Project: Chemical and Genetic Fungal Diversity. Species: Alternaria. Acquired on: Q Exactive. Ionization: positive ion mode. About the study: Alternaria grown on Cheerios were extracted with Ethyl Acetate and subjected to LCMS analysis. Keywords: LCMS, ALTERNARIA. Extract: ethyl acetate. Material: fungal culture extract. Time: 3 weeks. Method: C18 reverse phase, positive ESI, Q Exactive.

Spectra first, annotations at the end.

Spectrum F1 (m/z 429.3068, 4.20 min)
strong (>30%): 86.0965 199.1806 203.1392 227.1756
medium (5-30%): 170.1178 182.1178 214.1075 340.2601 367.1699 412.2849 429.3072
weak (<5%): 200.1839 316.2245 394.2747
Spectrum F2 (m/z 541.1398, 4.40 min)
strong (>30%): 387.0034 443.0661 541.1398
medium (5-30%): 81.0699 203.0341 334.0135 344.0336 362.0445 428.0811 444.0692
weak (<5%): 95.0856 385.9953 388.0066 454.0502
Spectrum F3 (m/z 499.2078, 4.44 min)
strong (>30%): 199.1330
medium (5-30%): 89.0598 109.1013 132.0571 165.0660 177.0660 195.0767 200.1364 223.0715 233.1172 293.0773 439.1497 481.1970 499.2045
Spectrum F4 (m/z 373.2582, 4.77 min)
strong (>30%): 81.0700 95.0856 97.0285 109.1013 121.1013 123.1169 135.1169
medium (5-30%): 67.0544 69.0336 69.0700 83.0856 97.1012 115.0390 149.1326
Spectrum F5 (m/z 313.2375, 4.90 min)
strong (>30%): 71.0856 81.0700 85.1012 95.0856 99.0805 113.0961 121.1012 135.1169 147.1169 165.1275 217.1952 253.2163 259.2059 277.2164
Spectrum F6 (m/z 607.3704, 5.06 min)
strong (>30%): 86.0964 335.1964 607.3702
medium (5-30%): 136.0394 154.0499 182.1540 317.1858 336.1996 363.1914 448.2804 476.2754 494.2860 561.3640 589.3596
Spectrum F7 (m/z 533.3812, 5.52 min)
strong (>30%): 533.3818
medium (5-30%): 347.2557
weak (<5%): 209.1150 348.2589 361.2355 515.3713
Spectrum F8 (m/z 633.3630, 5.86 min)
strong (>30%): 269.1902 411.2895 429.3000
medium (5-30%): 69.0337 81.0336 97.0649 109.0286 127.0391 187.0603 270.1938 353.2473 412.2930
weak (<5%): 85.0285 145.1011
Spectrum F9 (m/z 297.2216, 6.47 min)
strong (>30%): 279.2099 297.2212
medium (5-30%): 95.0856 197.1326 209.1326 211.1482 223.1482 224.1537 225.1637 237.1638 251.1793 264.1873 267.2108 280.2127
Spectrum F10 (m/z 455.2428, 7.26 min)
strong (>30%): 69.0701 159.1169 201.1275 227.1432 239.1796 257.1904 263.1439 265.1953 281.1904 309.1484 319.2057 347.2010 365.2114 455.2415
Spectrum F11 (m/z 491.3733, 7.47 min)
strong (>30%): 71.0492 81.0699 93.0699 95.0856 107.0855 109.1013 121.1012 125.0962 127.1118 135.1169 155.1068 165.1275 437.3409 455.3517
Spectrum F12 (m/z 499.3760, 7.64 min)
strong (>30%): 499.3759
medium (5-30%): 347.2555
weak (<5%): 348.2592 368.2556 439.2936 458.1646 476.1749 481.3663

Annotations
F1 (429.3068): Likely formula C21H40N4O5 ([M+H]+, ion C21H41N4O5+). Likely class: Polypeptides.
Assigned peaks: 429.3072 = precursor; 340.2601 = C18H34N3O3+ loss of C3H7NO2; 227.1756 = C12H23N2O2+; 214.1075 = C10H16NO4+; 203.1392 = C9H19N2O3+; 199.1806 = C11H23N2O+; 182.1178 = C10H16NO2+; 170.1178 = C9H16NO2+; 86.0965 = C5H12N+
F2 (541.1398): Level 4: C20H20F3N8O7+.
Assigned peaks: 541.1398 = precursor; 362.0445 = C13H6F2N7O4+ loss of C7H14FNO3; 95.0856 = C7H11+; 81.0699 = C6H9+
F3 (499.2078): The ion is C26H31N2O8+. Estimated probability 0.93.
Assigned peaks: 499.2045 = precursor; 481.1970 = C26H29N2O7+ loss of H2O; 439.1497 = C23H23N2O7+ loss of C3H8O; 293.0773 = C13H13N2O6+; 233.1172 = C14H17O3+; 223.0715 = C10H11N2O4+; 199.1330 = C11H19O3+; 195.0767 = C9H11N2O3+; 177.0660 = C9H9N2O2+; 165.0660 = C8H9N2O2+; 109.1013 = C8H13+; 89.0598 = C4H9O2+
F4 (373.2582): Likely formula C20H36O6 ([M+H]+, ion C20H37O6+). Estimated probability 0.84.
Assigned peaks: 149.1326 = C11H17+; 135.1169 = C10H15+; 123.1169 = C9H15+; 121.1013 = C9H13+; 115.0390 = C5H7O3+; 109.1013 = C8H13+; 97.1012 = C7H13+; 97.0285 = C5H5O2+; 95.0856 = C7H11+; 83.0856 = C6H11+; 81.0700 = C6H9+; 69.0700 = C5H9+; 69.0336 = C4H5O+; 67.0544 = C5H7+
F5 (313.2375): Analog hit: FA 18:1;O2 | [M+H-H2O]+ | delta +15.9949 | +O. That gives C18H33O4+. Probably an extra oxygen (hydroxylated or oxidized form); the site is not known. The link is tentative.
Assigned peaks: 277.2164 = C18H29O2+ loss of 2 H2O; 259.2059 = C18H27O+ loss of 3 H2O; 165.1275 = C11H17O+ loss of C7H16O3; 147.1169 = C11H15+ loss of C7H18O4; 135.1169 = C10H15+ loss of C8H18O4; 121.1012 = C9H13+ loss of C9H20O4; 113.0961 = C7H13O+; 99.0805 = C6H11O+; 95.0856 = C7H11+; 85.1012 = C6H13+; 81.0700 = C6H9+; 71.0856 = C5H11+
F6 (607.3704): Likely formula C31H50N4O8 ([M+H]+, ion C31H51N4O8+).
Assigned peaks: 607.3702 = precursor; 589.3596 = C31H49N4O7+ loss of H2O; 561.3640 = C30H49N4O6+ loss of CH2O2; 494.2860 = C25H40N3O7+ loss of C6H11NO; 476.2754 = C25H38N3O6+ loss of C6H13NO2; 448.2804 = C24H38N3O5+ loss of C7H13NO3; 363.1914 = C19H27N2O5+; 335.1964 = C18H27N2O4+; 317.1858 = C18H25N2O3+; 182.1540 = C11H20NO+; 154.0499 = C7H8NO3+; 136.0394 = C7H6NO2+; 86.0964 = C5H12N+
F7 (533.3812): Likely formula C30H54O6 ([M+Na]+, ion C30H54NaO6+). Estimated probability 0.99.
Assigned peaks: 533.3818 = precursor; 515.3713 = C30H52NaO5+ loss of H2O; 361.2355 = C20H34NaO4+ loss of C10H20O2; 347.2557 = C20H36NaO3+ loss of C10H18O3; 209.1150 = C10H18NaO3+
F8 (633.3630): Likely formula C35H52O10 ([M+H]+, ion C35H53O10+). Likely class: Steroids and steroid derivatives. Estimated probability 0.99.
Assigned peaks: 429.3000 = C27H41O4+; 411.2895 = C27H39O3+; 353.2473 = C24H33O2+; 269.1902 = C19H25O+; 187.0603 = C8H11O5+; 145.1011 = C11H13+; 127.0391 = C6H7O3+; 109.0286 = C6H5O2+; 97.0649 = C6H9O+; 85.0285 = C4H5O2+; 81.0336 = C5H5O+; 69.0337 = C4H5O+
F9 (297.2216): The ion is C21H29O+.
Assigned peaks: 297.2212 = precursor; 279.2099 = C21H27+ loss of H2O; 267.2108 = C20H27+ loss of CH2O; 264.1873 = C20H24+•; 251.1793 = C19H23+ loss of C2H6O; 237.1638 = C18H21+ loss of C3H8O; 225.1637 = C17H21+ loss of C4H8O; 223.1482 = C17H19+ loss of C4H10O; 211.1482 = C16H19+ loss of C5H10O; 209.1326 = C16H17+ loss of C5H12O; 197.1326 = C15H17+ loss of C6H12O; 95.0856 = C7H11+
F10 (455.2428): Tentative composition C27H35O6+.
Assigned peaks: 455.2415 = precursor; 365.2114 = C24H29O3+ loss of C3H6O3; 347.2010 = C24H27O2+ loss of C3H8O4; 319.2057 = C23H27O+ loss of C4H8O5; 309.1484 = C20H21O3+ loss of C7H14O3; 281.1904 = C20H25O+ loss of C7H10O5; 265.1953 = C20H25+ loss of C7H10O6; 263.1439 = C19H19O+ loss of C8H16O5; 257.1904 = C18H25O+ loss of C9H10O5; 239.1796 = C18H23+; 227.1432 = C16H19O+; 201.1275 = C14H17O+; 159.1169 = C12H15+; 69.0701 = C5H9+
F11 (491.3733): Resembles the [M+H-H2O]+ spectrum of Panaxatriol (CC1(C)CCCC(C)(C2CCC3(C)C2C(O)CC2C4(C)CCC(O)C(C)(C)C4C(O)CC23C)O1, m/z 459.3833); the precursor differs by +O2. Ion formula C30H51O5+. The formula is firmer than the structure.
Assigned peaks: 455.3517 = C30H47O3+ loss of 2 H2O; 437.3409 = C30H45O2+ loss of 3 H2O; 155.1068 = C9H15O2+; 135.1169 = C10H15+; 127.1118 = C8H15O+; 121.1012 = C9H13+; 109.1013 = C8H13+; 107.0855 = C8H11+; 95.0856 = C7H11+; 93.0699 = C7H9+; 81.0699 = C6H9+
F12 (499.3760): Likely formula C30H52O4 ([M+Na]+, ion C30H52NaO4+).
Assigned peaks: 499.3759 = precursor; 347.2555 = C20H36NaO3+ loss of C10H16O
